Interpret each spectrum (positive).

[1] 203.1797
81.0701;21 (C6H9+ (C9H14 lost))
91.0544;7 (C7H7+ (C8H16 lost))
93.0701;12 (C7H9+ (C8H14 lost))
95.0857;38 (C7H11+ (C8H12 lost))
105.0701;28 (C8H9+ (C7H14 lost))
107.0857;22 (C8H11+ (C7H12 lost))
109.1014;28 (C8H13+ (C7H10 lost))
119.0858;28 (C9H11+ (C6H12 lost))
121.1015;24 (C9H13+ (C6H10 lost))
133.1014;29 (C10H13+ (C5H10 lost))
145.1015;7 (C11H13+ (C4H10 lost))
147.1171;45 (C11H15+ (C4H8 lost))
157.1004;5
161.0966;5
161.1329;20 (C12H17+ (C3H6 lost))
175.1488;9 (C13H19+ (C2H4 lost))
185.1326;5
203.1798;100 (C15H23+ precursor)
-> The ion is C15H23+. RT 712 s.

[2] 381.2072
105.0700;6 (C8H9+)
119.0857;9 (C9H11+)
133.1014;7 (C10H13+)
189.0550;6 (C11H9O3+ (C13H20O lost))
207.0656;16 (C11H11O4+ (C13H18 lost))
221.0807;6 (C12H13O4+ (C12H16 lost))
233.0809;8 (C13H13O4+ (C11H16 lost))
247.0964;13 (C14H15O4+ (C10H14 lost))
267.0655;12 (C16H11O4+ (C8H18 lost))
295.1327;7 (C19H19O3+ (C5H10O lost))
310.1197;15 (C19H18O4+•)
313.1432;9 (C19H21O4+ (C5H8 lost))
323.1274;6 (C20H19O4+ (C4H10 lost))
323.1643;7 (C21H23O3+ (C3H6O lost))
325.1438;11 (C20H21O4+ (C4H8 lost))
353.1746;10 (C22H25O4+ (C2H4 lost))
366.1834;36 (C23H26O4+•)
381.2065;100 (C24H29O4+ precursor)
-> Level 4: C24H29O4+. RT 716 s.

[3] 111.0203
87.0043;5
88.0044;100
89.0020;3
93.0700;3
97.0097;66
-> Unknown. RT 717 s.

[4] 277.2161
79.0545;35 (C6H7+ (C12H22O2 lost))
81.0701;45 (C6H9+ (C12H20O2 lost))
91.0543;21 (C7H7+ (C11H22O2 lost))
93.0700;66 (C7H9+ (C11H20O2 lost))
95.0856;43 (C7H11+ (C11H18O2 lost))
105.0700;23 (C8H9+ (C10H20O2 lost))
107.0856;47 (C8H11+ (C10H18O2 lost))
109.1013;24 (C8H13+ (C10H16O2 lost))
119.0857;22 (C9H11+ (C9H18O2 lost))
121.1013;43 (C9H13+ (C9H16O2 lost))
133.1013;20 (C10H13+ (C8H16O2 lost))
135.1170;44 (C10H15+ (C8H14O2 lost))
147.1171;19 (C11H15+ (C7H14O2 lost))
149.1326;34 (C11H17+ (C7H12O2 lost))
161.1326;15 (C12H17+ (C6H12O2 lost))
189.0735;16
259.2055;16 (C18H27O+ (H2O lost))
277.2163;100 (C18H29O2+ precursor)
-> The ion is C18H29O2+. RT 722 s.

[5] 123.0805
70.0130;4
79.0181;34 (C5H3O+ (C3H8 lost))
79.0545;2 (C6H7+ (C2H4O lost))
81.0701;15 (C6H9+ (C2H2O lost))
88.0233;19
95.0492;2 (C6H7O+ (C2H4 lost))
95.0856;7 (C7H11+ (CO lost))
100.0245;4
105.0700;2 (C8H9+ (H2O lost))
108.0572;1
118.0350;2
123.0806;100 (C8H11O+ precursor)
-> Ion C8H11O+, likely [M+H]+ of C8H10O; structure open. RT 723 s.
Structure candidates for C8H10O [M+H]+, most likely first: 4-Ethylphenol, CCc1ccc(O)cc1 (13%); 1-Phenylethanol, CC(O)c1ccccc1 (5%); 2-Methylbenzyl alcohol, Cc1ccccc1CO (4%); 2,6-Xylenol, Cc1cccc(C)c1O (3%); not listed (75%)

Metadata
Study organism: Solanum lycopersicum
MS platform: Q Exactive
This injection: method: Scherzo column, positive ESI, Q Exactive; material: soil; extract: methanol-water (1:1)
Study: Tomato Endophyte Positive Mode
Accession: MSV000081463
